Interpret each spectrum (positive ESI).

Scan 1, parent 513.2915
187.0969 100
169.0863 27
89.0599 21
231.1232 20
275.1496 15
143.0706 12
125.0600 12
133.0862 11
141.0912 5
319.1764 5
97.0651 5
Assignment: Ion C23H45O12+, likely [M+H]+ of C23H44O12; structure open. Estimated probability 0.97. Retention 5.6 min.
Peaks:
  m/z 319.1764 C15H27O7+
  m/z 275.1496 C13H23O6+
  m/z 231.1232 C11H19O5+
  m/z 187.0969 C9H15O4+
  m/z 169.0863 C9H13O3+
  m/z 143.0706 C7H11O3+
  m/z 141.0912 C8H13O2+
  m/z 125.0600 C7H9O2+
  m/z 97.0651 C6H9O+
  m/z 89.0599 C4H9O2+
Structure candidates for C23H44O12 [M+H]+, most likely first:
  O=C(CCCCCC(=O)OCCOCCOCCOCCO)OCCOCCOCCOCCO (in silico), p=14%
  O=C(CCCCCC(=O)OCCOCCOCCOCCOCCO)OCCOCCOCCO (in silico), p=4%
  other, p=82%

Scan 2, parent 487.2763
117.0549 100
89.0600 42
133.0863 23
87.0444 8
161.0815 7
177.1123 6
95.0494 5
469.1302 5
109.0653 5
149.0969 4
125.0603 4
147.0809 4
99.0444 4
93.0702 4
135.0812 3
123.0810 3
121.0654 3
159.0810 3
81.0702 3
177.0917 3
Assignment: Ion C21H43O12+, likely [M+H]+ of C21H42O12; structure open. Estimated probability 0.96. Retention 4.8 min.
Peaks:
  m/z 177.1123 C8H17O4+
  m/z 161.0815 C7H13O4+
  m/z 149.0969 C10H13O+
  m/z 117.0549 C5H9O3+
  m/z 109.0653 C7H9O+
  m/z 95.0494 C6H7O+
  m/z 89.0600 C4H9O2+
  m/z 87.0444 C4H7O2+
Structure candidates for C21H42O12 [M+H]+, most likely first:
  COC(=O)COCCOCCOCCOCCOCCOCCOCCOCCOCCO, p=18%
  other, p=82%

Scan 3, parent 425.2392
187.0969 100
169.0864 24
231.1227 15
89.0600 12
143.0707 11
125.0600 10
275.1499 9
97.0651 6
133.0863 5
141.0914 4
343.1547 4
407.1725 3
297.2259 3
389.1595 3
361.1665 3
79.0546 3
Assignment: Ion formula probably C19H37O10+. Another ion of the same compound would help confirm this. Estimated probability 0.84. Retention 5.3 min.
Peaks:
  m/z 275.1499 C13H23O6+
  m/z 231.1227 C11H19O5+
  m/z 187.0969 C9H15O4+
  m/z 169.0864 C9H13O3+
  m/z 143.0707 C7H11O3+
  m/z 125.0600 C7H9O2+
  m/z 97.0651 C6H9O+
  m/z 89.0600 C4H9O2+

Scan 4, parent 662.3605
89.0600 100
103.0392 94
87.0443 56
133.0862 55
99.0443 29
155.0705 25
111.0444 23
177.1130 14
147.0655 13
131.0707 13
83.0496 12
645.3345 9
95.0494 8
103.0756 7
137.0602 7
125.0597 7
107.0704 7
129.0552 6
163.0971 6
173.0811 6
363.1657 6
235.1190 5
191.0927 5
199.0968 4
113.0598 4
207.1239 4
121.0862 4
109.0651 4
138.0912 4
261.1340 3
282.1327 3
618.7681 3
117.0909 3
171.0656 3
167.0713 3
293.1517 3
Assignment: Ion C28H56NO16+, likely [M+NH4]+ of C28H52O16; structure open. Estimated probability 0.95. Retention 4.7 min.
Peaks:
  m/z 645.3345 C28H53O16+
  m/z 363.1657 C16H27O9+
  m/z 199.0968 C10H15O4+
  m/z 191.0927 C8H15O5+
  m/z 177.1130 C8H17O4+
  m/z 173.0811 C8H13O4+
  m/z 163.0971 C7H15O4+
  m/z 155.0705 C8H11O3+
  m/z 147.0655 C6H11O4+
  m/z 137.0602 C8H9O2+
  m/z 131.0707 C6H11O3+
  m/z 129.0552 C6H9O3+
  m/z 125.0597 C7H9O2+
  m/z 111.0444 C6H7O2+
  m/z 107.0704 C4H11O3+
  m/z 103.0756 C5H11O2+
  m/z 103.0392 C4H7O3+
  m/z 99.0443 C5H7O2+
  m/z 95.0494 C6H7O+
  m/z 89.0600 C4H9O2+
  m/z 87.0443 C4H7O2+
  m/z 83.0496 C5H7O+

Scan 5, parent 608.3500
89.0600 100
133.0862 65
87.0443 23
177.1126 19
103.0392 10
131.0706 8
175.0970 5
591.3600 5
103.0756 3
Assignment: Ion C25H54NO15+, likely [M+NH4]+ of C25H50O15; structure open. Estimated probability 0.91. Retention 4.7 min.
Peaks:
  m/z 177.1126 C8H17O4+
  m/z 175.0970 C8H15O4+
  m/z 131.0706 C6H11O3+
  m/z 103.0392 C4H7O3+
  m/z 89.0600 C4H9O2+
  m/z 87.0443 C4H7O2+
Structure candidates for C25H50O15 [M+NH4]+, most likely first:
  OCCOCCOCCOCCOCCOCCOCCOCCOCCOCCOC1OCC(O)C(O)C1O (in silico), p=13%
  OCCOCCOCCOCCOCCOCCOCCOCCOCCOCCOC1OC(CO)C(O)C1O (in silico), p=6%
  O=C(O)OCCOCCOCCOCCOCCOCCOCCOCCOCCOCCOCCOCCO, p=4%
  other, p=77%

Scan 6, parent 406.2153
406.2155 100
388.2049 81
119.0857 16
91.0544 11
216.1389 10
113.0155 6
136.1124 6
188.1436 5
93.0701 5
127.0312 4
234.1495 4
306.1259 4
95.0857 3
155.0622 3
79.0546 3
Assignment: Ion C23H33ClNO3+, likely [M+H]+ of C23H32ClNO3; structure open. Estimated probability 0.91. Retention 5.6 min.
Peaks:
  m/z 406.2155 C23H33ClNO3+ precursor
  m/z 388.2049 C23H31ClNO2+
  m/z 306.1259 C17H21ClNO2+
  m/z 234.1495 C14H20NO2+
  m/z 216.1389 C14H18NO+
  m/z 188.1436 C13H18N+
  m/z 136.1124 C9H14N+
  m/z 127.0312 C7H8Cl+
  m/z 119.0857 C9H11+
  m/z 113.0155 C6H6Cl+
  m/z 93.0701 C7H9+
  m/z 91.0544 C7H7+
Structure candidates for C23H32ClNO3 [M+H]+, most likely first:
  halichlorine, CC1C=CC(O)C=C(Cl)CCOC(=O)C2=CCC3CCCC4(CCCC14)N3C2, p=19%
  other, p=81%

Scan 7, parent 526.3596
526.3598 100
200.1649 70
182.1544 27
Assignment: Ion formula probably C25H52NO10+. Estimated probability 0.79. Retention 5.0 min.
Peaks:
  m/z 526.3598 C25H52NO10+ precursor
  m/z 200.1649 C11H22NO2+
  m/z 182.1544 C11H20NO+

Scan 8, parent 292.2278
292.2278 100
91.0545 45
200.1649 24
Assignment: Ion C18H30NO2+, likely [M]+ of C18H30NO2; structure open. Class: Benzene and substituted derivatives. Estimated probability 0.91. Retention 5.8 min.
Peaks:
  m/z 292.2278 C18H30NO2+ precursor
  m/z 200.1649 C11H22NO2+
  m/z 91.0545 C7H7+
Structure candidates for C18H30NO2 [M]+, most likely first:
  C[N+](C)(CCCCCCCCC(=O)O)Cc1ccccc1 (in silico), p=13%
  other, p=87%

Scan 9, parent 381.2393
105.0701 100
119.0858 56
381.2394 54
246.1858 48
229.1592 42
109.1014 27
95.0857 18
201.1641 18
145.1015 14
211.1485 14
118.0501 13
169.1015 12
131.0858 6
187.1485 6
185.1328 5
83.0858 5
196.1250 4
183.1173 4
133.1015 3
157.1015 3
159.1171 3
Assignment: Ion C20H33N2O5+; neutral C20H32N2O5, RDBE 6; structure open. Retention 5.4 min.
Peaks:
  m/z 381.2394 C20H33N2O5+ precursor
  m/z 246.1858 C16H24NO+
  m/z 229.1592 C16H21O+
  m/z 201.1641 C15H21+
  m/z 187.1485 C14H19+
  m/z 185.1328 C14H17+
  m/z 183.1173 C14H15+
  m/z 169.1015 C13H13+
  m/z 145.1015 C11H13+
  m/z 131.0858 C10H11+
  m/z 119.0858 C9H11+
  m/z 118.0501 C4H8NO3+
  m/z 109.1014 C8H13+
  m/z 105.0701 C8H9+
  m/z 95.0857 C7H11+
  m/z 83.0858 C6H11+

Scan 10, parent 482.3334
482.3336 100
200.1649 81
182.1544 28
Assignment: Ion formula C23H48NO9+; adduct and structure open. Estimated probability 0.91. Retention 4.9 min.
Peaks:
  m/z 482.3336 C23H48NO9+ precursor
  m/z 200.1649 C11H22NO2+
  m/z 182.1544 C11H20NO+

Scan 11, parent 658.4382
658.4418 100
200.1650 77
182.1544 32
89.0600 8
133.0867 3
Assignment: Unknown. Retention 5.4 min.

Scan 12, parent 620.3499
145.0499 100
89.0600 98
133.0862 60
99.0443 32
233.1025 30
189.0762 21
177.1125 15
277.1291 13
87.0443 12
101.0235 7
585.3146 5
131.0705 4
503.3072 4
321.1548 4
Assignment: Ion C26H54NO15+, likely [M+NH4]+ of C26H50O15; structure open. Estimated probability 0.99. Retention 5.0 min.
Peaks:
  m/z 277.1291 C12H21O7+
  m/z 233.1025 C10H17O6+
  m/z 189.0762 C8H13O5+
  m/z 177.1125 C8H17O4+
  m/z 145.0499 C6H9O4+
  m/z 131.0705 C6H11O3+
  m/z 101.0235 C4H5O3+
  m/z 99.0443 C5H7O2+
  m/z 89.0600 C4H9O2+
  m/z 87.0443 C4H7O2+
Structure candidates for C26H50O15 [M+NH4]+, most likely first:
  O=C(O)CCC(=O)OCCOCCOCCOCCOCCOCCOCCOCCOCCOCCOCCO (in silico), p=13%
  other, p=87%

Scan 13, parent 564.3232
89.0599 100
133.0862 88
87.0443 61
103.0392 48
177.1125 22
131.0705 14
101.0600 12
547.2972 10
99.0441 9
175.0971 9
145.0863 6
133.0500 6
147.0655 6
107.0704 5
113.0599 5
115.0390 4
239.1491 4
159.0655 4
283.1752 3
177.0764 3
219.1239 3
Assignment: Ion C23H50NO14+, likely [M+NH4]+ of C23H46O14; structure open. Class: Glycerolipids. Estimated probability 0.99. Retention 4.1 min.
Peaks:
  m/z 547.2972 C23H47O14+
  m/z 239.1491 C10H23O6+
  m/z 177.1125 C8H17O4+
  m/z 175.0971 C8H15O4+
  m/z 147.0655 C6H11O4+
  m/z 145.0863 C7H13O3+
  m/z 133.0500 C5H9O4+
  m/z 131.0705 C6H11O3+
  m/z 115.0390 C5H7O3+
  m/z 113.0599 C6H9O2+
  m/z 107.0704 C4H11O3+
  m/z 103.0392 C4H7O3+
  m/z 101.0600 C5H9O2+
  m/z 99.0441 C5H7O2+
  m/z 89.0599 C4H9O2+
  m/z 87.0443 C4H7O2+

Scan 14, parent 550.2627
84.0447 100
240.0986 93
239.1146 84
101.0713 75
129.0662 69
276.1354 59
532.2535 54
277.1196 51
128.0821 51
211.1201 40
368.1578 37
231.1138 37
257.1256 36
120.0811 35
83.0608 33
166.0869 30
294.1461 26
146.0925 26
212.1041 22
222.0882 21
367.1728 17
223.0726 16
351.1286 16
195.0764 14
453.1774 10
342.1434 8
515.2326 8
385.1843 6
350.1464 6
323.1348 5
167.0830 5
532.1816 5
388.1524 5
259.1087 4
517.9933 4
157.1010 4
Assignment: Ion C24H36N7O8+, likely [M+H]+ of C24H35N7O8; structure open. Class: Polypeptides. Estimated probability 0.99. Retention 3.0 min.
Peaks:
  m/z 532.2535 C24H34N7O7+
  m/z 453.1774 C23H25N4O6+
  m/z 385.1843 C15H25N6O6+
  m/z 368.1578 C15H22N5O6+
  m/z 367.1728 C15H23N6O5+
  m/z 351.1286 C13H17N7O5+•
  m/z 350.1464 C15H20N5O5+
  m/z 323.1348 C14H19N4O5+
  m/z 276.1354 C14H18N3O3+
  m/z 259.1087 C14H15N2O3+
  m/z 257.1256 C10H17N4O4+
  m/z 240.0986 C10H14N3O4+
  m/z 239.1146 C10H15N4O3+
  m/z 231.1138 C13H15N2O2+
  m/z 222.0882 C10H12N3O3+
  m/z 212.1041 C9H14N3O3+
  m/z 211.1201 C9H15N4O2+
  m/z 195.0764 C9H11N2O3+
  m/z 166.0869 C9H12NO2+
  m/z 146.0925 C5H12N3O2+
  m/z 129.0662 C5H9N2O2+
  m/z 128.0821 C5H10N3O+
  m/z 120.0811 C8H10N+
  m/z 101.0713 C4H9N2O+
  m/z 84.0447 C4H6NO+
  m/z 83.0608 C4H7N2+
Structure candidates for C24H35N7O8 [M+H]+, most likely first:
  NC(=O)CCC(N)C(=O)NC(CCC(N)=O)C(=O)NC(CCC(N)=O)C(=O)NC(Cc1ccccc1)C(=O)O (in silico), p=17%
  CC(NC(=O)CN)C(=O)NC(CCC(N)=O)C(=O)NC(CCC(N)=O)C(=O)NC(Cc1ccccc1)C(=O)O (in silico), p=3%
  other, p=80%

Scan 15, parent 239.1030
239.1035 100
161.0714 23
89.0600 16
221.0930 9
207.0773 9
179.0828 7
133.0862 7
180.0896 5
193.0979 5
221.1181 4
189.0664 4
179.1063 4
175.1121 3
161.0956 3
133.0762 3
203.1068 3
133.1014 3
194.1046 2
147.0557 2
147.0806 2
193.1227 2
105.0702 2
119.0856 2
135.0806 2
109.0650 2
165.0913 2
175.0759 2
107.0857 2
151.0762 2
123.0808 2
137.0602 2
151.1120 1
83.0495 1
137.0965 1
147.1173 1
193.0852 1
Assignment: Ion C11H15N2O4+, likely [M+H]+ of C11H14N2O4; structure open. Estimated probability 0.94. Retention 4.2 min.
Peaks:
  m/z 239.1035 C11H15N2O4+ precursor
  m/z 221.0930 C11H13N2O3+
  m/z 207.0773 C10H11N2O3+
  m/z 193.0979 C10H13N2O2+
  m/z 189.0664 C10H9N2O2+
  m/z 180.0896 C9H12N2O2+•
  m/z 165.0913 C10H13O2+
  m/z 161.0714 C9H9N2O+
  m/z 151.1120 C10H15O+
  m/z 151.0762 C9H11O2+
  m/z 147.0806 C10H11O+
  m/z 147.0557 C8H7N2O+
  m/z 137.0965 C9H13O+
  m/z 137.0602 C8H9O2+
  m/z 135.0806 C9H11O+
  m/z 123.0808 C8H11O+
  m/z 119.0856 C9H11+
  m/z 109.0650 C7H9O+
  m/z 107.0857 C8H11+
  m/z 105.0702 C8H9+
  m/z 89.0600 C4H9O2+
  m/z 83.0495 C5H7O+
Structure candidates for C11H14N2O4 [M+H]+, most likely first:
  3-[5-(3-methoxy-3-oxopropyl)pyrazin-2-yl]propanoic acid, COC(=O)CCc1cnc(CCC(=O)O)cn1, p=17%
  other, p=83%

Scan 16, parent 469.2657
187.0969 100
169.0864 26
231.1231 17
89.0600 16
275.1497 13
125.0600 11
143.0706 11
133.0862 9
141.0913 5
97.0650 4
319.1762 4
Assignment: Ion C21H41O11+, likely [M+H]+ of C21H40O11; structure open. Estimated probability 0.91. Retention 5.4 min.
Peaks:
  m/z 275.1497 C13H23O6+
  m/z 231.1231 C11H19O5+
  m/z 187.0969 C9H15O4+
  m/z 169.0864 C9H13O3+
  m/z 143.0706 C7H11O3+
  m/z 141.0913 C8H13O2+
  m/z 125.0600 C7H9O2+
  m/z 97.0650 C6H9O+
  m/z 89.0600 C4H9O2+

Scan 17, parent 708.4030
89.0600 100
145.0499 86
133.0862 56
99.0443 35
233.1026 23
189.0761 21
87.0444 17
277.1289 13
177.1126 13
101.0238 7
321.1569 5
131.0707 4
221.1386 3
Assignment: Ion C30H62NO17+, likely [M+NH4]+ of C30H58O17; structure open. Class: Carboxylic acids and derivatives. Estimated probability 0.98. Retention 5.2 min.
Peaks:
  m/z 277.1289 C12H21O7+
  m/z 233.1026 C10H17O6+
  m/z 189.0761 C8H13O5+
  m/z 177.1126 C8H17O4+
  m/z 145.0499 C6H9O4+
  m/z 131.0707 C6H11O3+
  m/z 101.0238 C4H5O3+
  m/z 99.0443 C5H7O2+
  m/z 89.0600 C4H9O2+
  m/z 87.0444 C4H7O2+
Structure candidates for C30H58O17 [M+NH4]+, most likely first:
  O=C(O)CCC(=O)OCCOCCOCCOCCOCCOCCOCCOCCOCCOCCOCCOCCOCCO (in silico), p=11%
  other, p=89%

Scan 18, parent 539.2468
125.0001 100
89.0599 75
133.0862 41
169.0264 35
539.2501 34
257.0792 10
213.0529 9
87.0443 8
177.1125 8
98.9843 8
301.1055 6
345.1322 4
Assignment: Ion C20H44O14P+, likely [M+H]+ of C20H43O14P; structure open. Class: Organic phosphoric acids and derivatives. Estimated probability 0.95. Retention 3.4 min.
Peaks:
  m/z 539.2501 C20H44O14P+ precursor
  m/z 301.1055 C10H22O8P+
  m/z 257.0792 C8H18O7P+
  m/z 213.0529 C6H14O6P+
  m/z 177.1125 C8H17O4+
  m/z 169.0264 C4H10O5P+
  m/z 125.0001 C2H6O4P+
  m/z 98.9843 H4O4P+
  m/z 89.0599 C4H9O2+
  m/z 87.0443 C4H7O2+
Structure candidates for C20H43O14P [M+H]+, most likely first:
  O=P(O)(O)OCCOCCOCCOCCOCCOCCOCCOCCOCCOCCO (in silico), p=9%
  O=P(O)(OCCOCCOCCOCCOCCO)OCCOCCOCCOCCOCCO (in silico), p=8%
  other, p=83%

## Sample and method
Source given for the study: environmental samples
Instrument: Q Exactive
Material: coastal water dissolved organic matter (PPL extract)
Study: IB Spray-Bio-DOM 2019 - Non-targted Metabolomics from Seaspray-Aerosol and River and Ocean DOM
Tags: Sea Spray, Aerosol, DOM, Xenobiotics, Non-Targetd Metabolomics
